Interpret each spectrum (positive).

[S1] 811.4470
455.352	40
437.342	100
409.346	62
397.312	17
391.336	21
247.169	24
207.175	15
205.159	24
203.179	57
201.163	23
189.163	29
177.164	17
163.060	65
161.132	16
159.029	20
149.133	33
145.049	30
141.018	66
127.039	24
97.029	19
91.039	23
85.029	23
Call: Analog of (3beta,5xi,9xi)-3-{[2-O-(beta-D-Glucopyranosyl)-beta-D-glucopyranosyl]oxy}-23-hydroxyolean-12-en-28-oic acid (CC1(C)CCC2(C(=O)O)CCC3(C)C(=CCC4C5(C)CCC(OC6OC(CO)C(O)C(O)C6OC6OC(CO)C(O)C(O)C6O)C(C)(CO)C5CCC43C)C2C1); mass difference +13.9793, +O -H2. (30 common, 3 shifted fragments) So [M+H]+ of C42H66O15. Probably CH2 oxidized to a carbonyl; the site is not known. Treat the relationship as a lead only. It comes off at 400 s.
Annotated peaks: m/z 85.029 C4H5O2+; m/z 97.029 C5H5O2+; m/z 141.018 C6H5O4+; m/z 159.029 C6H7O5+; m/z 161.132 C12H17+; m/z 163.060 C6H11O5+; m/z 205.159 C14H21O+; m/z 207.175 C14H23O+; m/z 247.169 C16H23O2+; m/z 391.336 C29H43+; m/z 397.312 C27H41O2+; m/z 409.346 C29H45O+; m/z 437.342 C30H45O2+; m/z 455.352 C30H47O3+

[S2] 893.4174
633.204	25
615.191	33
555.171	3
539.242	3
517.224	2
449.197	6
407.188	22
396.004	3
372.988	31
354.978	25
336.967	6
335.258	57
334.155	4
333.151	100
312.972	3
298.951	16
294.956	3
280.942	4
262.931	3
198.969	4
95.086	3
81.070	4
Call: No annotation. It comes off at 510 s.

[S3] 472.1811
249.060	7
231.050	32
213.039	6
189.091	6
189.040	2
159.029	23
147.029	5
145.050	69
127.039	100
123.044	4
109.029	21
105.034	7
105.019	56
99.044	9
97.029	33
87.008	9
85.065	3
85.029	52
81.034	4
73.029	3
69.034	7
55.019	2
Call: C21H30NO11+; most likely C21H26O11 as [M+NH4]+. No structure assigned. It comes off at 342 s.
Annotated peaks: m/z 69.034 C4H5O+; m/z 85.029 C4H5O2+; m/z 87.008 C3H3O3+; m/z 97.029 C5H5O2+; m/z 99.044 C5H7O2+; m/z 105.019 C3H5O4+; m/z 105.034 C7H5O+; m/z 109.029 C6H5O2+; m/z 147.029 C5H7O5+; m/z 159.029 C6H7O5+; m/z 189.091 C12H13O2+; m/z 213.039 C9H9O6+; m/z 231.050 C9H11O7+; m/z 249.060 C9H13O8+

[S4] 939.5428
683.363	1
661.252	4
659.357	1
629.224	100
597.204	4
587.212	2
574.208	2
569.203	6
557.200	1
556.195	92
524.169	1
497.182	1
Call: Unknown. It comes off at 491 s.

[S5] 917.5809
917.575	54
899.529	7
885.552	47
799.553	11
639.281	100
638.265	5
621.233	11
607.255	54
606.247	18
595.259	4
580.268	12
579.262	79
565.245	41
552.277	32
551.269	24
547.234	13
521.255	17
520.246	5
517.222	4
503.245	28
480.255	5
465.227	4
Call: No annotation. It comes off at 478 s.

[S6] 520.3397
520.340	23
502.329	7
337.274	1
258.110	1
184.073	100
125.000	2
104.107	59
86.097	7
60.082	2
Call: Fragments are those of a lysophosphatidylcholine. Mass fits LPC 18:2, C26H50NO7P, as [M+H]+. It comes off at 477 s.
Annotated peaks: m/z 86.097 C5H12N+; m/z 104.107 C5H14NO+; m/z 184.073 C5H15NO4P+; m/z 502.329 C26H49NO6P+; m/z 520.340 C26H51NO7P+ precursor

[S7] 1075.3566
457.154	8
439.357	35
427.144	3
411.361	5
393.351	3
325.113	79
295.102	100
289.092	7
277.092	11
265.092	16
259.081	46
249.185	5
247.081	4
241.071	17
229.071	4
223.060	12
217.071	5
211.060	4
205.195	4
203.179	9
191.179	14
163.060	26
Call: No confident match or formula. It comes off at 356 s.

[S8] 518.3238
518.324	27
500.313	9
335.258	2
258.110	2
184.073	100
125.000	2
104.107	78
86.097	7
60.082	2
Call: [M+H]+ of LPC 18:3, C26H48NO7P (rule-based lipid annotation). It comes off at 455 s.
Annotated peaks: m/z 86.097 C5H12N+; m/z 104.107 C5H14NO+; m/z 184.073 C5H15NO4P+; m/z 500.313 C26H47NO6P+; m/z 518.324 C26H49NO7P+ precursor

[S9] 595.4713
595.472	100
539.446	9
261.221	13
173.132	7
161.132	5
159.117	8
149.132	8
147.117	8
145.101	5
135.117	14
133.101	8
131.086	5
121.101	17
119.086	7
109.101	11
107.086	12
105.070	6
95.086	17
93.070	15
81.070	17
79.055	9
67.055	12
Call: The ion is C39H63O4+. Class: Glycerolipids. It comes off at 496 s.
Annotated peaks: m/z 67.055 C5H7+; m/z 79.055 C6H7+; m/z 81.070 C6H9+; m/z 93.070 C7H9+; m/z 95.086 C7H11+; m/z 105.070 C8H9+; m/z 107.086 C8H11+; m/z 109.101 C8H13+; m/z 119.086 C9H11+; m/z 131.086 C10H11+; m/z 133.101 C10H13+; m/z 145.101 C11H13+; m/z 147.117 C11H15+; m/z 159.117 C12H15+; m/z 161.132 C12H17+; m/z 173.132 C13H17+; m/z 261.221 C18H29O+; m/z 539.446 C36H59O3+; m/z 595.472 C39H63O4+ precursor

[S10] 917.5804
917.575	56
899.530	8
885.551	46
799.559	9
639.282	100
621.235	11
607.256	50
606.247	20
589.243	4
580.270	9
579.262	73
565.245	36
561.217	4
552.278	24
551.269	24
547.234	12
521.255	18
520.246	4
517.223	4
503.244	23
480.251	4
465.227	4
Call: Unknown. It comes off at 477 s.

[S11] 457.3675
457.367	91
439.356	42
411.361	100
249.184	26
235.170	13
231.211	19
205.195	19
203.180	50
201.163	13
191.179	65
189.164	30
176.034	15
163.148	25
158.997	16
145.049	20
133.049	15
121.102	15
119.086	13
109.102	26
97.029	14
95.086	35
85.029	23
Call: C30H49O3+; most likely C30H48O3 as [M+H]+. No structure assigned. It comes off at 420 s.
Chance of each structure for C30H48O3 [M+H]+: Ursolic acid, CC1CCC2(C(=O)O)CCC3(C)C(=CCC4C5(C)CCC(O)C(C)(C)C5CCC43C)C2C1C (0.14); CC(C)C1CCC2(C(=O)O)CCC3(C)C(CCC4C5(C)CCC(=O)C(C)(C)C5CCC43C)C12 (0.11); Oleanolic acid, CC1(C)CCC2(C(=O)O)CCC3(C)C(=CCC4C5(C)CCC(O)C(C)(C)C5CCC43C)C2C1 (0.08); Bacosine, C=C(C)C1CCC2(C)CCC3(C(=O)O)C(CCC4C5(C)CCC(O)C(C)(C)C5CCC43C)C12 (0.04); 28-oxoallobetulin, CC1(C)CCC23CCC4(C)C(CCC5C6(C)CCC(O)C(C)(C)C6CCC54C)C2C1OC3=O (0.04); not listed (0.59)
Annotated peaks: m/z 85.029 C4H5O2+; m/z 95.086 C7H11+; m/z 97.029 C5H5O2+; m/z 109.102 C8H13+; m/z 119.086 C9H11+; m/z 205.195 C15H25+; m/z 231.211 C17H27+; m/z 235.170 C15H23O2+; m/z 249.184 C16H25O2+; m/z 411.361 C29H47O+; m/z 439.356 C30H47O2+; m/z 457.367 C30H49O3+ precursor

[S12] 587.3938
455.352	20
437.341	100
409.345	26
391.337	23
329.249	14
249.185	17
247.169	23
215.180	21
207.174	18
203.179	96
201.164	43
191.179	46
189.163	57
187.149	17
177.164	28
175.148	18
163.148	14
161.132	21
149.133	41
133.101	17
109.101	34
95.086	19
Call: The ion is C35H55O7+. Class: Prenol lipids. It comes off at 355 s.
Annotated peaks: m/z 95.086 C7H11+; m/z 109.101 C8H13+; m/z 133.101 C10H13+; m/z 161.132 C12H17+; m/z 175.148 C13H19+; m/z 187.149 C14H19+; m/z 207.174 C14H23O+; m/z 215.180 C16H23+; m/z 247.169 C16H23O2+; m/z 249.185 C16H25O2+; m/z 329.249 C22H33O2+; m/z 391.337 C29H43+; m/z 437.341 C30H45O2+; m/z 455.352 C30H47O3+

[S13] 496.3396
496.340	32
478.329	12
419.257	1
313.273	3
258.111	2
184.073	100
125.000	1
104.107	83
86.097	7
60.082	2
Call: Fragments are those of a lysophosphatidylcholine. Mass fits LPC 16:0, C24H50NO7P, as [M+H]+. It comes off at 500 s.
Annotated peaks: m/z 86.097 C5H12N+; m/z 104.107 C5H14NO+; m/z 184.073 C5H15NO4P+; m/z 478.329 C24H49NO6P+; m/z 496.340 C24H51NO7P+ precursor

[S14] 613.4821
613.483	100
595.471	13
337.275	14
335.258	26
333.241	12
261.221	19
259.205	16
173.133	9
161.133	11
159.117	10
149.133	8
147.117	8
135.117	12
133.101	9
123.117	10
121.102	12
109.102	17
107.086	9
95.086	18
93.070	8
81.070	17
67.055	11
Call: C39H65O5+; most likely C39H64O5 as [M+H]+. No structure assigned. It comes off at 404 s.
Annotated peaks: m/z 67.055 C5H7+; m/z 81.070 C6H9+; m/z 93.070 C7H9+; m/z 95.086 C7H11+; m/z 107.086 C8H11+; m/z 109.102 C8H13+; m/z 123.117 C9H15+; m/z 133.101 C10H13+; m/z 147.117 C11H15+; m/z 159.117 C12H15+; m/z 161.133 C12H17+; m/z 173.133 C13H17+; m/z 259.205 C18H27O+; m/z 261.221 C18H29O+; m/z 333.241 C21H33O3+; m/z 335.258 C21H35O3+; m/z 337.275 C21H37O3+; m/z 595.471 C39H63O4+; m/z 613.483 C39H65O5+ precursor

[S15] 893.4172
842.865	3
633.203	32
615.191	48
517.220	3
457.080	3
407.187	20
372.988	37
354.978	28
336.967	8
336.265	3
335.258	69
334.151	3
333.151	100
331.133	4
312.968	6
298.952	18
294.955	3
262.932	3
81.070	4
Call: Unknown. It comes off at 511 s.

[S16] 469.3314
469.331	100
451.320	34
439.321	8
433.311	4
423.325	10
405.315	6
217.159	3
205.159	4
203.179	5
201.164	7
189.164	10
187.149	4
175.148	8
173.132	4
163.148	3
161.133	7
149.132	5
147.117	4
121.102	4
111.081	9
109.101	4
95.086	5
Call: The ion is C30H45O4+. Class: Prenol lipids. It comes off at 357 s.
Annotated peaks: m/z 95.086 C7H11+; m/z 109.101 C8H13+; m/z 111.081 C7H11O+; m/z 147.117 C11H15+; m/z 161.133 C12H17+; m/z 173.132 C13H17+; m/z 175.148 C13H19+; m/z 187.149 C14H19+; m/z 205.159 C14H21O+; m/z 217.159 C15H21O+; m/z 405.315 C29H41O+; m/z 423.325 C29H43O2+; m/z 433.311 C30H41O2+; m/z 439.321 C29H43O3+; m/z 451.320 C30H43O3+; m/z 469.331 C30H45O4+ precursor

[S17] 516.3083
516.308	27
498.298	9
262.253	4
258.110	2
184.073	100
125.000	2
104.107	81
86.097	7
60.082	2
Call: lysophosphatidylcholine; LPC 18:4; C26H46NO7P; [M+H]+. It comes off at 445 s.
Annotated peaks: m/z 86.097 C5H12N+; m/z 104.107 C5H14NO+; m/z 184.073 C5H15NO4P+; m/z 498.298 C26H45NO6P+; m/z 516.308 C26H47NO7P+ precursor

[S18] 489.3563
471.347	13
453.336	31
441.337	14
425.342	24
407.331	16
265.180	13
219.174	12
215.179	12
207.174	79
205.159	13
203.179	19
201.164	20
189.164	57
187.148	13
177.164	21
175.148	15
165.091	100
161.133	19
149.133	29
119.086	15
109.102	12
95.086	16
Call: C30H49O5+; most likely C30H48O5 as [M+H]+. No structure assigned. Class: Prenol lipids. It comes off at 327 s.
Annotated peaks: m/z 95.086 C7H11+; m/z 109.102 C8H13+; m/z 119.086 C9H11+; m/z 161.133 C12H17+; m/z 165.091 C10H13O2+; m/z 175.148 C13H19+; m/z 187.148 C14H19+; m/z 205.159 C14H21O+; m/z 207.174 C14H23O+; m/z 215.179 C16H23+; m/z 219.174 C15H23O+; m/z 265.180 C16H25O3+; m/z 407.331 C29H43O+; m/z 425.342 C29H45O2+; m/z 441.337 C29H45O3+; m/z 453.336 C30H45O3+; m/z 471.347 C30H47O4+

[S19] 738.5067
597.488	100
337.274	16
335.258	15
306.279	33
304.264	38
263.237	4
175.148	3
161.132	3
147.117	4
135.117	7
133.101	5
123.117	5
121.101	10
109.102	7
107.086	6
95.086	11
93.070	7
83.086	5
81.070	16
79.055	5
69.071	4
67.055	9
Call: [M+H]+ of PE 36:5, C41H72NO8P (rule-based lipid annotation). It comes off at 508 s.
Annotated peaks: m/z 67.055 C5H7+; m/z 79.055 C6H7+; m/z 81.070 C6H9+; m/z 83.086 C6H11+; m/z 93.070 C7H9+; m/z 95.086 C7H11+; m/z 107.086 C8H11+; m/z 109.102 C8H13+; m/z 123.117 C9H15+; m/z 133.101 C10H13+; m/z 263.237 C18H31O+; m/z 304.264 C20H34NO+; m/z 306.279 C20H36NO+; m/z 335.258 C21H35O3+; m/z 337.274 C21H37O3+; m/z 597.488 C39H65O4+

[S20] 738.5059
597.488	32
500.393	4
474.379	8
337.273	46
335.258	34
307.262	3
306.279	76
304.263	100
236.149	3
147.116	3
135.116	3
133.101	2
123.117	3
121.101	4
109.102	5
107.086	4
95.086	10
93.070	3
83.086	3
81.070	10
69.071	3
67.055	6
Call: Fragments are those of a phosphatidylethanolamine. Mass fits PE 36:5, C41H72NO8P, as [M+H]+. It comes off at 457 s.
Annotated peaks: m/z 67.055 C5H7+; m/z 81.070 C6H9+; m/z 95.086 C7H11+; m/z 109.102 C8H13+; m/z 304.263 C20H34NO+; m/z 306.279 C20H36NO+; m/z 335.258 C21H35O3+; m/z 337.273 C21H37O3+; m/z 597.488 C39H65O4+

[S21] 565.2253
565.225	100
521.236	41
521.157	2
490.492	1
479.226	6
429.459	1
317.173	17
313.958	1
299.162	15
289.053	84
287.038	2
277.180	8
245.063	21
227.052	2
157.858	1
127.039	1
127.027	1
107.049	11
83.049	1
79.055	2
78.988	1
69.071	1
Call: C26H38NaO12+; most likely C26H38O12 as [M+Na]+. No structure assigned. It comes off at 415 s.
Annotated peaks: m/z 107.049 C7H7O+; m/z 245.063 C8H14NaO7+; m/z 277.180 C17H25O3+; m/z 289.053 C9H14NaO9+; m/z 299.162 C17H24NaO3+; m/z 317.173 C17H26NaO4+; m/z 479.226 C23H36NaO9+; m/z 521.236 C25H38NaO10+; m/z 565.225 C26H38NaO12+ precursor

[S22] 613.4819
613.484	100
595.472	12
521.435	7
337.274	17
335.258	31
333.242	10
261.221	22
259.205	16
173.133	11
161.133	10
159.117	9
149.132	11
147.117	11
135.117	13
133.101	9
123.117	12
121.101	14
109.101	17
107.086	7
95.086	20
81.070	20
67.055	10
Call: C39H65O5+; most likely C39H64O5 as [M+H]+. No structure assigned. It comes off at 491 s.
Annotated peaks: m/z 67.055 C5H7+; m/z 81.070 C6H9+; m/z 95.086 C7H11+; m/z 107.086 C8H11+; m/z 109.101 C8H13+; m/z 123.117 C9H15+; m/z 133.101 C10H13+; m/z 147.117 C11H15+; m/z 159.117 C12H15+; m/z 161.133 C12H17+; m/z 173.133 C13H17+; m/z 259.205 C18H27O+; m/z 261.221 C18H29O+; m/z 333.242 C21H33O3+; m/z 335.258 C21H35O3+; m/z 337.274 C21H37O3+; m/z 521.435 C36H57O2+; m/z 595.472 C39H63O4+; m/z 613.484 C39H65O5+ precursor

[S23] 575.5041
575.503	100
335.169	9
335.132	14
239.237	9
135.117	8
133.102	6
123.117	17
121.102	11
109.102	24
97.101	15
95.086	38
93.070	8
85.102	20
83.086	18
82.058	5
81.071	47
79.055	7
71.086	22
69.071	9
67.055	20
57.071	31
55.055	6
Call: C37H67O4+; most likely C37H68O5 as [M+H-H2O]+. No structure assigned. Class: Glycerolipids. It comes off at 512 s.
Annotated peaks: m/z 55.055 C4H7+; m/z 57.071 C4H9+; m/z 67.055 C5H7+; m/z 69.071 C5H9+; m/z 71.086 C5H11+; m/z 79.055 C6H7+; m/z 81.071 C6H9+; m/z 83.086 C6H11+; m/z 85.102 C6H13+; m/z 93.070 C7H9+; m/z 95.086 C7H11+; m/z 97.101 C7H13+; m/z 109.102 C8H13+; m/z 123.117 C9H15+; m/z 133.102 C10H13+; m/z 239.237 C16H31O+; m/z 575.503 C37H67O4+ precursor

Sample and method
Organism: Aralia nudicaulis
Instrument: Orbitrap Fusion
Material: leaf
Setting: botanical garden, adult live plants
Title: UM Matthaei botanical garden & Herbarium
Tags: Plant peptides
Repository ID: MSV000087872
